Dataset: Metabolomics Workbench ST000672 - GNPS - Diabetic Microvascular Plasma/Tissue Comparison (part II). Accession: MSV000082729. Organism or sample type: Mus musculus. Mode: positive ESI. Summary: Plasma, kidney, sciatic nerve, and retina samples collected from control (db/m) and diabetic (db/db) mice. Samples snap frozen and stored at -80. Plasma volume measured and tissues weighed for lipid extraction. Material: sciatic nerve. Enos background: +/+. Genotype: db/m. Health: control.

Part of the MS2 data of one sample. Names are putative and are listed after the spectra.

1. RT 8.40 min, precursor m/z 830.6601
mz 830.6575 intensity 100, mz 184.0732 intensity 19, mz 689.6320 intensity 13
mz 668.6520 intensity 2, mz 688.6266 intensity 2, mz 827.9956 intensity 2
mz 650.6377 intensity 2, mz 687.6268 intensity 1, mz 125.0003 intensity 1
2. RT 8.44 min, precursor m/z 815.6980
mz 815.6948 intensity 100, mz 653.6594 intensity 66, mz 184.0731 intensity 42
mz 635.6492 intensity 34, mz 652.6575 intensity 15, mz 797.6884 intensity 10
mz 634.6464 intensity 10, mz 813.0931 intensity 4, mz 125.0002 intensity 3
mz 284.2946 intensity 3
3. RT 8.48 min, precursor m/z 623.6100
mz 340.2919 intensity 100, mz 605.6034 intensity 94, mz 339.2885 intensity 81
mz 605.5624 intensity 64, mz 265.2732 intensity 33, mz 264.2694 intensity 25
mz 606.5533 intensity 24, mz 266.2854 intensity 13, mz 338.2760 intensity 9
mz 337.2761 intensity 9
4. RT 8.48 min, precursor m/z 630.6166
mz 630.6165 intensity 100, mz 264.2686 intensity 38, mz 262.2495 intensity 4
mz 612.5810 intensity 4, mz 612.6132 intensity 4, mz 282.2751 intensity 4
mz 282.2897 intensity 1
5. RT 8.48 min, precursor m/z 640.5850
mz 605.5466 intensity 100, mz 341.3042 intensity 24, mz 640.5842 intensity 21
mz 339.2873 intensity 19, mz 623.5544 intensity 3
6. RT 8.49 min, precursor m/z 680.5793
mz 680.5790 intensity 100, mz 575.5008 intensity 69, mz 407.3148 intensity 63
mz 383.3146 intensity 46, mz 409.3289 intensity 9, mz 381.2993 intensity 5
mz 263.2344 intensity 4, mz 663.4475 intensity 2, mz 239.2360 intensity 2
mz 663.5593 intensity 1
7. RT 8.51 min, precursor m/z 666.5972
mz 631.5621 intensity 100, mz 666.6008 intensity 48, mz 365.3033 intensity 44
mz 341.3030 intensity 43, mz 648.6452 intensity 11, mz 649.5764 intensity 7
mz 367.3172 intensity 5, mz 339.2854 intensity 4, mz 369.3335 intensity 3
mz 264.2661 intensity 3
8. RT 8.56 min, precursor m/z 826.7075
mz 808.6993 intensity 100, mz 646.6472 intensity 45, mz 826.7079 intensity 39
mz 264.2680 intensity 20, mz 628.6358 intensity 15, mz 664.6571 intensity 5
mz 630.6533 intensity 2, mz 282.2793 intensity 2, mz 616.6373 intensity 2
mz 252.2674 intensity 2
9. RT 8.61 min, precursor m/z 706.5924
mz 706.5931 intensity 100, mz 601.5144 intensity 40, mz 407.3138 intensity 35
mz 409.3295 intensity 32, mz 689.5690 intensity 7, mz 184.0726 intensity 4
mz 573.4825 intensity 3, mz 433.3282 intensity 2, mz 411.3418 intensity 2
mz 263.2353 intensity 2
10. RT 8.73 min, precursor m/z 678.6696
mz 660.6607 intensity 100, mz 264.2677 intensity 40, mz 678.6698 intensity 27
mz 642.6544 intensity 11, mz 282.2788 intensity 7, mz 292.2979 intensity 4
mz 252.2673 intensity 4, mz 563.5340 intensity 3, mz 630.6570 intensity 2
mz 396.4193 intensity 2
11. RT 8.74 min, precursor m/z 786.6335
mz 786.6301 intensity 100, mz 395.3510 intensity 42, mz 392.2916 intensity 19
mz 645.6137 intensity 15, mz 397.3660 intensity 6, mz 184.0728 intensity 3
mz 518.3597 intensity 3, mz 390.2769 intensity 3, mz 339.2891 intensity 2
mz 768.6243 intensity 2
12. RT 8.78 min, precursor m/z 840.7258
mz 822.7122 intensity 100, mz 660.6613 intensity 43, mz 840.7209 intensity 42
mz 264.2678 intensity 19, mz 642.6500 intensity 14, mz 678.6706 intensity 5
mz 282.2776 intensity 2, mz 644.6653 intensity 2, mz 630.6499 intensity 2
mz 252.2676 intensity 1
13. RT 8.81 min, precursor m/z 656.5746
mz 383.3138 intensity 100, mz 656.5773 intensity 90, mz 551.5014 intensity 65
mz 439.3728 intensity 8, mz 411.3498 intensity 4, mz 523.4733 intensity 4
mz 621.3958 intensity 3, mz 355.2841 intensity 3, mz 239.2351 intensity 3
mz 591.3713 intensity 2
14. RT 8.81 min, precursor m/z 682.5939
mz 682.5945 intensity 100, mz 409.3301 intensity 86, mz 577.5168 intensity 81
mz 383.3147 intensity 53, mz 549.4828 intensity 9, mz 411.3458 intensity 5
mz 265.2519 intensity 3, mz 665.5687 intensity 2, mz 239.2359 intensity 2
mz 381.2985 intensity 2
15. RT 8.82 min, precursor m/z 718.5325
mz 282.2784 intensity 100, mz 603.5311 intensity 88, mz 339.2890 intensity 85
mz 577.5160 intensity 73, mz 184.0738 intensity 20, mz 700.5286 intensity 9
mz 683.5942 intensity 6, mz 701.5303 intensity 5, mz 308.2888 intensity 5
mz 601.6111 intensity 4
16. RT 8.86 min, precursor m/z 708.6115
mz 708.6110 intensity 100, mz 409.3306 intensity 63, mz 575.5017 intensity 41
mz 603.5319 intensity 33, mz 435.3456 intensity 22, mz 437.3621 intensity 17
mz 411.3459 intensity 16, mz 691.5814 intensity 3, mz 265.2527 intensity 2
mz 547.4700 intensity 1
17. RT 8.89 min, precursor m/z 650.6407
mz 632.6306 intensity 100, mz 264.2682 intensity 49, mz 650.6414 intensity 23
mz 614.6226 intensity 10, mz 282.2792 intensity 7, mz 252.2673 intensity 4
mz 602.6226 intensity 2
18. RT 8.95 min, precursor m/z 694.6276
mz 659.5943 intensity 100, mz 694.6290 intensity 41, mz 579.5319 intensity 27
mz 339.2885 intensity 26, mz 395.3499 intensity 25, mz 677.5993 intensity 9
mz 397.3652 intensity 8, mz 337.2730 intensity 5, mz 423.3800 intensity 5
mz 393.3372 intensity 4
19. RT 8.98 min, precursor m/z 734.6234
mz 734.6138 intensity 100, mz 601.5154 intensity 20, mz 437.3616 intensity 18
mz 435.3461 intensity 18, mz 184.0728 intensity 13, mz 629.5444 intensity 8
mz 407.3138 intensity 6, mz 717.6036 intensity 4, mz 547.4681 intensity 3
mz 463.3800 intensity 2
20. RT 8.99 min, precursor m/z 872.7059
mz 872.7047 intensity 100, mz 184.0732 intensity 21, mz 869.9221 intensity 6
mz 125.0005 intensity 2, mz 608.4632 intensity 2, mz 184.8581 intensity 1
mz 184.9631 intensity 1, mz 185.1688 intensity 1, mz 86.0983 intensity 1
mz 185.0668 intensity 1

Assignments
1 (830.6601): Level 3: PC 39:1 | C47H92NO8P | [M+H]+.
Peak formulas, by exact mass: 184.0732 = C5H15NO4P+ | 668.6520 = C42H86NO4+ | 687.6268 = C45H83O4+ | 688.6266 = C44H82NO4+ | 830.6575 = precursor
2 (815.6980): SM 42:1;O2, C47H95N2O6P, [M+H]+; sphingomyelin by its class-specific fragments.
Peak formulas, by exact mass: 125.0002 = C2H6O4P+ | 184.0731 = C5H15NO4P+ | 284.2946 = C18H38NO+ | 634.6464 = C42H84NO2+ | 652.6575 = C42H86NO3+ | 797.6884 = C47H94N2O5P+ | 815.6948 = precursor
3 (623.6100): No confident match or formula.
4 (630.6166): Composition C42H80NO2+; not identified further. Likely class: Sphingolipids. Confidence 1.00.
Peak formulas, by exact mass: 264.2686 = C18H34N+ | 612.5810 = C42H76O2+• | 630.6165 = precursor
5 (640.5850): C39H78NO5+; most likely C39H74O5 as [M+NH4]+. No structure assigned. Likely class: Glycerolipids. Confidence 1.00.
Peak formulas, by exact mass: 339.2873 = C21H39O3+ | 341.3042 = C21H41O3+ | 605.5466 = C39H73O4+ | 640.5842 = precursor
6 (680.5793): C41H78NO6+; most likely C41H74O6 as [M+NH4]+. No structure assigned. Likely class: Glycerolipids. Confidence 1.00.
Peak formulas, by exact mass: 381.2993 = C23H41O4+ | 383.3146 = C23H43O4+ | 407.3148 = C25H43O4+ | 409.3289 = C25H45O4+ | 575.5008 = C37H67O4+ | 680.5790 = precursor
7 (666.5972): diacylglycerol; DG 18:0_20:2; C41H76O5; [M+NH4]+.
Peak formulas, by exact mass: 341.3030 = C21H41O3+ | 365.3033 = C23H41O3+ | 631.5621 = C41H75O4+ | 649.5764 = C41H77O5+ | 666.6008 = precursor
8 (826.7075): C49H96NO8+; most likely C49H95NO8 as [M+H]+. No structure assigned. Likely class: Sphingolipids. Confidence 0.99.
Peak formulas, by exact mass: 264.2680 = C18H34N+ | 628.6358 = C43H82NO+ | 646.6472 = C43H84NO2+ | 664.6571 = C43H86NO3+ | 808.6993 = C49H94NO7+ | 826.7079 = precursor
9 (706.5924): Lipid: TG 40:3 (C43H76O6, [M+NH4]+).
Peak formulas, by exact mass: 263.2353 = C18H31O+ | 407.3138 = C25H43O4+ | 409.3295 = C25H45O4+ | 433.3282 = C27H45O4+ | 601.5144 = C39H69O4+ | 689.5690 = C43H77O6+ | 706.5931 = precursor
10 (678.6696): Level 3: Cer 18:1;O2/26:0 | C44H87NO3 | [M+H]+. Double-bond positions are not determined.
Peak formulas, by exact mass: 264.2677 = C18H34N+ | 282.2788 = C18H36NO+ | 642.6544 = C44H84NO+ | 660.6607 = C44H86NO2+ | 678.6698 = precursor
11 (786.6335): Precursor ion composition C45H89NO7P+; no structure assigned.
Peak formulas, by exact mass: 184.0728 = C5H15NO4P+ | 339.2891 = C21H39O3+ | 392.2916 = C20H43NO4P+ | 395.3510 = C25H47O3+ | 397.3660 = C25H49O3+ | 518.3597 = C27H53NO6P+ | 768.6243 = C45H87NO6P+ | 786.6301 = precursor
12 (840.7258): C50H98NO8+; most likely C50H97NO8 as [M+H]+. No structure assigned. Likely class: Sphingolipids.
Peak formulas, by exact mass: 264.2678 = C18H34N+ | 642.6500 = C44H84NO+ | 660.6613 = C44H86NO2+ | 822.7122 = C50H96NO7+ | 840.7209 = precursor
13 (656.5746): C39H78NO6+; most likely C39H74O6 as [M+NH4]+. No structure assigned. Likely class: Glycerolipids. Confidence 0.99.
Peak formulas, by exact mass: 383.3138 = C23H43O4+ | 551.5014 = C35H67O4+ | 656.5773 = precursor
14 (682.5939): Lipid: TG 38:1 (C41H76O6, [M+NH4]+).
Peak formulas, by exact mass: 383.3147 = C23H43O4+ | 409.3301 = C25H45O4+ | 411.3458 = C25H47O4+ | 577.5168 = C37H69O4+ | 682.5945 = precursor
15 (718.5325): Composition C39H77NO8P+; not identified further. Likely class: Glycerophospholipids. Confidence 0.97.
Peak formulas, by exact mass: 184.0738 = C5H15NO4P+ | 282.2784 = C18H36NO+ | 339.2890 = C21H39O3+ | 577.5160 = C37H69O4+ | 700.5286 = C39H75NO7P+
16 (708.6115): Lipid: TG 40:2 (C43H78O6, [M+NH4]+).
Peak formulas, by exact mass: 409.3306 = C25H45O4+ | 411.3459 = C25H47O4+ | 435.3456 = C27H47O4+ | 437.3621 = C27H49O4+ | 575.5017 = C37H67O4+ | 603.5319 = C39H71O4+ | 708.6110 = precursor
17 (650.6407): Cer 18:1;O2/24:0, C42H83NO3, [M+H]+; ceramide by its class-specific fragments. Double-bond positions are not determined.
Peak formulas, by exact mass: 252.2673 = C17H34N+ | 264.2682 = C18H34N+ | 282.2792 = C18H36NO+ | 614.6226 = C42H80NO+ | 632.6306 = C42H82NO2+ | 650.6414 = precursor
18 (694.6276): Fragments are those of a diacylglycerol. Mass fits DG 18:1_22:1, C43H80O5, as [M+NH4]+. Chain lengths come from the fragments; sn-positions and double-bond positions are open.
Peak formulas, by exact mass: 337.2730 = C21H37O3+ | 339.2885 = C21H39O3+ | 393.3372 = C25H45O3+ | 395.3499 = C25H47O3+ | 397.3652 = C25H49O3+ | 579.5319 = C37H71O4+ | 659.5943 = C43H79O4+ | 694.6290 = precursor
19 (734.6234): [M+NH4]+ of TG 42:3, C45H80O6 (rule-based lipid annotation).
Peak formulas, by exact mass: 407.3138 = C25H43O4+ | 435.3461 = C27H47O4+ | 437.3616 = C27H49O4+ | 463.3800 = C29H51O4+ | 547.4681 = C35H63O4+ | 601.5154 = C39H69O4+ | 717.6036 = C45H81O6+
20 (872.7059): Fragments are those of a phosphatidylcholine. Mass fits PC 42:1, C50H98NO8P, as [M+H]+.
Peak formulas, by exact mass: 125.0005 = C2H6O4P+ | 184.0732 = C5H15NO4P+ | 608.4632 = C32H67NO7P+ | 872.7047 = precursor
